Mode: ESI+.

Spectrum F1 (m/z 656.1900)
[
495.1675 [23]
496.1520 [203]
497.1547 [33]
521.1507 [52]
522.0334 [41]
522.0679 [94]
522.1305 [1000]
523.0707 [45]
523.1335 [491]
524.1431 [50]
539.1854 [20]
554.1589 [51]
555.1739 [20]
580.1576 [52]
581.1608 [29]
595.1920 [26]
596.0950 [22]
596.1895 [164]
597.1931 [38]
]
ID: Unknown. RT 21.3 min.

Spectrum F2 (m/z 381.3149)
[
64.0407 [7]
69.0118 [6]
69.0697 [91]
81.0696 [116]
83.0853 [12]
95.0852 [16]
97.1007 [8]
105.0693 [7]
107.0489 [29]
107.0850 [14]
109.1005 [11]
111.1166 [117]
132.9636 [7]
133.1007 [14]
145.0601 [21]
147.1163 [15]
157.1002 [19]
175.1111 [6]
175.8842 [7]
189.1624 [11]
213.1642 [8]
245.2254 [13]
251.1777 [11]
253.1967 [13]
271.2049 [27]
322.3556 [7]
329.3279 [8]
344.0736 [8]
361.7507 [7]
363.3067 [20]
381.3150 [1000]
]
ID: Composition C27H41O+; not identified further. RT 23.3 min.
Fragment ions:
381.3150 = C27H41O+ (precursor)
271.2049 = C19H27O+
245.2254 = C18H29+
213.1642 = C16H21+
175.1111 = C12H15O+
157.1002 = C12H13+
147.1163 = C11H15+
133.1007 = C10H13+
111.1166 = C8H15+
109.1005 = C8H13+
107.0850 = C8H11+
107.0489 = C7H7O+
105.0693 = C8H9+
97.1007 = C7H13+
95.0852 = C7H11+
83.0853 = C6H11+
81.0696 = C6H9+
69.0697 = C5H9+

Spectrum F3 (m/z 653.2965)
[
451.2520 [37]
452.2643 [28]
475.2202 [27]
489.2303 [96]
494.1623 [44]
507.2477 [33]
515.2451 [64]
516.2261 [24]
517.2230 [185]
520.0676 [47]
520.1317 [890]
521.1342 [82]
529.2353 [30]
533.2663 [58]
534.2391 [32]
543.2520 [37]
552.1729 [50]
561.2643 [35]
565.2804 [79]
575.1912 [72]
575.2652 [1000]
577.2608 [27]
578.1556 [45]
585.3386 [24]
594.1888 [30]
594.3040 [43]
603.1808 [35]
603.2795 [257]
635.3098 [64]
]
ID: No confident match or formula. RT 21.3 min.

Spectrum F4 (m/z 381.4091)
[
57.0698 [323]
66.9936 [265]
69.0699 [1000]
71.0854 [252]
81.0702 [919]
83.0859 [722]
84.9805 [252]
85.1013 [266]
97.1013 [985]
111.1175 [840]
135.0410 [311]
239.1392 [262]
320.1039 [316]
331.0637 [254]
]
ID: Composition C26H53O+; not identified further. RT 23.3 min.
Fragment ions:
111.1175 = C8H15+
97.1013 = C7H13+
85.1013 = C6H13+
83.0859 = C6H11+
81.0702 = C6H9+
71.0854 = C5H11+
69.0699 = C5H9+
57.0698 = C4H9+

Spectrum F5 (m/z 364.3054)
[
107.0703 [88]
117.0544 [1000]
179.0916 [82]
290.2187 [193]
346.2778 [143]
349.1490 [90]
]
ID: Ion C19H42NO5+, likely [M+NH4]+ of C19H38O5; structure open. RT 20.4 min.
Fragment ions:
179.0916 = C7H15O5+
117.0544 = C5H9O3+
107.0703 = C4H11O3+
Possible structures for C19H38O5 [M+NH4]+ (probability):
methyl 2-[2-(2-dodecoxyethoxy)ethoxy]acetate, CCCCCCCCCCCCOCCOCCOCC(=O)OC 0.48
3-[2-(2-dodecoxyethoxy)ethoxy]propanoic acid, CCCCCCCCCCCCOCCOCCOCCC(=O)O 0.07
none of these 0.45

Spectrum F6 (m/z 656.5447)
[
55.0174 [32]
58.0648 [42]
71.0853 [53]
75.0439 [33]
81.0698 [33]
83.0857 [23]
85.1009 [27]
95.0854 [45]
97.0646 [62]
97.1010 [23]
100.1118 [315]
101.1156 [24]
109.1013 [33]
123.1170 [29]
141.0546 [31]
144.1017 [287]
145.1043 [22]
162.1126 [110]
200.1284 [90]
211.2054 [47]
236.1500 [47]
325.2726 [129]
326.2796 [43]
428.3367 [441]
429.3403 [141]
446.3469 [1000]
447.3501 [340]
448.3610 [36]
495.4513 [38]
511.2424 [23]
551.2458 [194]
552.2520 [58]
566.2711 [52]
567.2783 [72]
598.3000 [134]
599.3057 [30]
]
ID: Ion C38H74NO7+, likely [M+H]+ of C38H73NO7; structure open. Likely class: Glycerolipids. RT 20.6 min.
Fragment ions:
446.3469 = C24H48NO6+
428.3367 = C24H46NO5+
325.2726 = C20H37O3+
211.2054 = C14H27O+
200.1284 = C10H18NO3+
162.1126 = C7H16NO3+
144.1017 = C7H14NO2+
100.1118 = C6H14N+
97.0646 = C6H9O+
95.0854 = C7H11+
71.0853 = C5H11+
58.0648 = C3H8N+
Possible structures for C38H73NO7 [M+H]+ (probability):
CCCCCCCCCCCCCC(=O)OCC(COCC(C[N+](C)(C)C)C(=O)[O-])OC(=O)CCCCCCCCCCCCC 0.16
none of these 0.84

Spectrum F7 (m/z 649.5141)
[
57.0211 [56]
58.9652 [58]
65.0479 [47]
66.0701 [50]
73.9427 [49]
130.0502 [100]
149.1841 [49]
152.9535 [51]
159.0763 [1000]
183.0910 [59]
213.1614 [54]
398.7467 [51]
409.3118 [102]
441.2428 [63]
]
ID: Composition C38H69N2O6+; not identified further. This ion alone may not settle the call. RT 23.4 min.
Fragment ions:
183.0910 = C12H11N2+
159.0763 = C6H11N2O3+
130.0502 = C5H8NO3+

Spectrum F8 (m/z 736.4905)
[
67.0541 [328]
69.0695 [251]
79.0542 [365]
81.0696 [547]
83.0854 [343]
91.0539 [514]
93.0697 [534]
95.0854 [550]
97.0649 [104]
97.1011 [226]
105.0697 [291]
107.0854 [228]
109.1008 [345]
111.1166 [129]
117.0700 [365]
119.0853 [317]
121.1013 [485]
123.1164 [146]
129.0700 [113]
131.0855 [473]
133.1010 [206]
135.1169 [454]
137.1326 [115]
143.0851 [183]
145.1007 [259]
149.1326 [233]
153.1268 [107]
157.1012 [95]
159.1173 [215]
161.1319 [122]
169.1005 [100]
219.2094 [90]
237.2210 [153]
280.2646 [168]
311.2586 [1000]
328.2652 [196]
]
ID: Composition C41H71NO8P+; not identified further. Likely class: Glycerophospholipids. RT 22.5 min.
Fragment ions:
311.2586 = C19H35O3+
237.2210 = C16H29O+
169.1005 = C13H13+
161.1319 = C12H17+
159.1173 = C12H15+
157.1012 = C12H13+
153.1268 = C10H17O+
149.1326 = C11H17+
145.1007 = C11H13+
143.0851 = C11H11+
137.1326 = C10H17+
135.1169 = C10H15+
133.1010 = C10H13+
131.0855 = C10H11+
129.0700 = C10H9+
123.1164 = C9H15+
121.1013 = C9H13+
119.0853 = C9H11+
117.0700 = C9H9+
111.1166 = C8H15+
109.1008 = C8H13+
107.0854 = C8H11+
105.0697 = C8H9+
97.1011 = C7H13+
97.0649 = C6H9O+
95.0854 = C7H11+
93.0697 = C7H9+
91.0539 = C7H7+
83.0854 = C6H11+
81.0696 = C6H9+
79.0542 = C6H7+
69.0695 = C5H9+
67.0541 = C5H7+

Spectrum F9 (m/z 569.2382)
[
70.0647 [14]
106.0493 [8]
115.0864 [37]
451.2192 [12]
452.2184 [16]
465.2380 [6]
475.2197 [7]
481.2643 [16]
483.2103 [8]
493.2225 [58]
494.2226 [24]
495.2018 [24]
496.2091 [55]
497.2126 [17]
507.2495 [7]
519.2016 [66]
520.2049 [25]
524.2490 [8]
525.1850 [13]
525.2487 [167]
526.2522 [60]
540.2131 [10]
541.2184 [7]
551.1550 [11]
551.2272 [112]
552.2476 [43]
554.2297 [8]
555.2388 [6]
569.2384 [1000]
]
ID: Ion C32H33N4O6+, likely [M+H]+ of C32H32N4O6; structure open. RT 19.7 min.
Fragment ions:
569.2384 = C32H33N4O6+ (precursor)
551.2272 = C32H31N4O5+ loss of H2O
540.2131 = C31H30N3O6+ loss of CH3N
525.2487 = C31H33N4O4+ loss of CO2
519.2016 = C31H27N4O4+ loss of CH6O2
496.2091 = C29H28N4O4+•
495.2018 = C29H27N4O4+ loss of C3H6O2
493.2225 = C30H29N4O3+ loss of C2H4O3
115.0864 = C5H11N2O+
106.0493 = C3H8NO3+
70.0647 = C4H8N+

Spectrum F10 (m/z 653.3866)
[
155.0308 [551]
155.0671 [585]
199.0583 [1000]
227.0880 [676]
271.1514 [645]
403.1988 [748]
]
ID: Ion C33H58NaO11+, likely [M+Na]+ of C33H58O11; structure open. Likely class: Benzene and substituted derivatives. This ion alone may not settle the call. RT 19.6 min.
Fragment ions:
271.1514 = C12H24NaO5+
227.0880 = C9H16NaO5+
199.0583 = C7H12NaO5+
155.0671 = C6H12NaO3+
155.0308 = C5H8NaO4+

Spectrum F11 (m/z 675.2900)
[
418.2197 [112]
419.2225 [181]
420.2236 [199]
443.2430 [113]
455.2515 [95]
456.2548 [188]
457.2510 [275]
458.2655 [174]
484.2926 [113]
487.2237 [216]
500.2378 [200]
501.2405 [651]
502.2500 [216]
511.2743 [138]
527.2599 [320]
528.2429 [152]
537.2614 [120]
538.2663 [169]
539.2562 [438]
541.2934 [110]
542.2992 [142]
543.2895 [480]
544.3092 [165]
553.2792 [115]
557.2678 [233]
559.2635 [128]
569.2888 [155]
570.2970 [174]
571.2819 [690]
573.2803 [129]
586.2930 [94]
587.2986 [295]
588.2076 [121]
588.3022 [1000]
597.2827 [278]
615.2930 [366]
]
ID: Not annotated. RT 18.0 min.

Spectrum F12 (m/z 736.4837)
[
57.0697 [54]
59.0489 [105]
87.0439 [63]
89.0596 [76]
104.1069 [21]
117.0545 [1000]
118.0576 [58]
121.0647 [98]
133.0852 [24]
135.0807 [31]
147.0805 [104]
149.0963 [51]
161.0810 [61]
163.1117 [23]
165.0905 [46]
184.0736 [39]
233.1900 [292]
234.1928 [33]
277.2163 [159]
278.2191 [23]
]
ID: Ion C37H70NO13+, likely [M+NH4]+ of C37H66O13; structure open. RT 19.5 min.
Fragment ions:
277.2163 = C18H29O2+
233.1900 = C16H25O+
165.0905 = C10H13O2+
161.0810 = C7H13O4+
149.0963 = C10H13O+
147.0805 = C10H11O+
121.0647 = C8H9O+
117.0545 = C5H9O3+
89.0596 = C4H9O2+
87.0439 = C4H7O2+
59.0489 = C3H7O+
57.0697 = C4H9+
Possible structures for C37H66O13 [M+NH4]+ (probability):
CCCCCCCCc1ccc(OCCOCCOCCOCCOCCOCCOCCOCCOCCOCCOCC(=O)OC)cc1 0.21
COC(=O)COCCOCCOCCOCCOCCOCCOCCOCCOCCOCCOc1ccc(C(C)(C)CC(C)(C)C)cc1 (in silico) 0.07
none of these 0.72

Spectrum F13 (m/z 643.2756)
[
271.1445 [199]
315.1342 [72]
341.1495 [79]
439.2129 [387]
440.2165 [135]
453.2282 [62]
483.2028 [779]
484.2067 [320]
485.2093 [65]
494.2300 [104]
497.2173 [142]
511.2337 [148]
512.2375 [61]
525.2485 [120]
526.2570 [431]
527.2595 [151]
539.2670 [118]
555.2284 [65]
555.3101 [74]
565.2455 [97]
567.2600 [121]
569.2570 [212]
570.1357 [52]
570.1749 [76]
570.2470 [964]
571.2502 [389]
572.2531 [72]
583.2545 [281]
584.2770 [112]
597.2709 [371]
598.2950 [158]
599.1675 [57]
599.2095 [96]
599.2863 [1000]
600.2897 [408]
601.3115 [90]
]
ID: Ion C35H39N4O8+, likely [M+H]+ of C35H38N4O8; structure open. RT 18.2 min.
Fragment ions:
599.2863 = C34H39N4O6+ loss of CO2
597.2709 = C34H37N4O6+ loss of CH2O2
583.2545 = C33H35N4O6+ loss of C2H4O2
570.2470 = C34H36NO7+ loss of CH3N3O
567.2600 = C33H35N4O5+ loss of C2H4O3
539.2670 = C34H37NO5+•
511.2337 = C30H31N4O4+
497.2173 = C29H29N4O4+
483.2028 = C28H27N4O4+
453.2282 = C28H29N4O2+
439.2129 = C27H27N4O2+
341.1495 = C19H21N2O4+
315.1342 = C17H19N2O4+
271.1445 = C16H19N2O2+

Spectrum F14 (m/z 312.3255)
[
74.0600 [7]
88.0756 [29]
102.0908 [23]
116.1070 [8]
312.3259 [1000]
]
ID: Ion C20H42NO+, likely [M+H]+ of C20H41NO; structure open. Likely class: Fatty Acyls. RT 22.1 min.
Fragment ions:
312.3259 = C20H42NO+ (precursor)
116.1070 = C6H14NO+
102.0908 = C5H12NO+
88.0756 = C4H10NO+
74.0600 = C3H8NO+
Possible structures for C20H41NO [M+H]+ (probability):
Icosanamide, CCCCCCCCCCCCCCCCCCCC(N)=O 0.50
3,7,11,15-tetramethylhexadecanamide, CC(C)CCCC(C)CCCC(C)CCCC(C)CC(N)=O 0.04
none of these 0.46

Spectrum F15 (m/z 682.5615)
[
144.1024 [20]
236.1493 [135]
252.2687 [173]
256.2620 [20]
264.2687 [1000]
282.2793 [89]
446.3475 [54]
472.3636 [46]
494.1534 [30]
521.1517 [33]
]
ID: DGTS 30:1, C40H75NO7, [M+H]+; DGTS or DGTA betaine lipid by its class-specific fragments. RT 22.4 min.
Fragment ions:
472.3636 = C26H50NO6+
446.3475 = C24H48NO6+
282.2793 = C18H36NO+
264.2687 = C18H34N+
252.2687 = C17H34N+
236.1493 = C10H22NO5+

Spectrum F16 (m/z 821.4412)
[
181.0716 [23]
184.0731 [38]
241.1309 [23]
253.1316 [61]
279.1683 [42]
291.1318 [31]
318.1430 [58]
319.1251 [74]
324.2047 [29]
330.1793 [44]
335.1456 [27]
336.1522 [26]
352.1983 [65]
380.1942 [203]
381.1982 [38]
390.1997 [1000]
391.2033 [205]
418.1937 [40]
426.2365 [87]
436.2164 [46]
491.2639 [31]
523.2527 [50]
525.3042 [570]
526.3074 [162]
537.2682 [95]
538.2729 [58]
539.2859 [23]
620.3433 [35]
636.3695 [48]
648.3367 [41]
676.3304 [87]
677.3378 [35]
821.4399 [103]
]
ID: Not annotated. RT 18.2 min.

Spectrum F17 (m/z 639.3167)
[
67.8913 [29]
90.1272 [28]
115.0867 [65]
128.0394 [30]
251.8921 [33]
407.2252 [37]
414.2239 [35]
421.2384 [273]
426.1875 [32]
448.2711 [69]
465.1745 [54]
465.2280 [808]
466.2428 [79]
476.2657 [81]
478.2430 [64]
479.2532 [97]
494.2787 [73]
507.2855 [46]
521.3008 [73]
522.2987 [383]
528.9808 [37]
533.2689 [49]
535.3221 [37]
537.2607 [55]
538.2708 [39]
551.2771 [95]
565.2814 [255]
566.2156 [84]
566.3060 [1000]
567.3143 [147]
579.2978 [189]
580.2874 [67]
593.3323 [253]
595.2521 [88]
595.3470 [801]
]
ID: Not annotated. RT 20.6 min.

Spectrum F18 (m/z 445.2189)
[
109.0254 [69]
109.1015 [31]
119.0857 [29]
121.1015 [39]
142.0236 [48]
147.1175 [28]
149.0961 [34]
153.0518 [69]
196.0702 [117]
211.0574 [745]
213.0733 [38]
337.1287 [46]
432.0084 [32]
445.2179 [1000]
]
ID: Ion C23H34NaO7+, likely [M+Na]+ of C23H34O7; structure open. RT 19.7 min.
Fragment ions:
445.2179 = C23H34NaO7+ (precursor)
337.1287 = C17H21O7+
213.0733 = C8H14NaO5+
211.0574 = C8H12NaO5+
153.0518 = C6H10NaO3+
149.0961 = C10H13O+
121.1015 = C9H13+
109.1015 = C8H13+
109.0254 = C4H6NaO2+

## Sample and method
Source given for the study: environmental samples
Mass spectrometer: Q Exactive
Preparation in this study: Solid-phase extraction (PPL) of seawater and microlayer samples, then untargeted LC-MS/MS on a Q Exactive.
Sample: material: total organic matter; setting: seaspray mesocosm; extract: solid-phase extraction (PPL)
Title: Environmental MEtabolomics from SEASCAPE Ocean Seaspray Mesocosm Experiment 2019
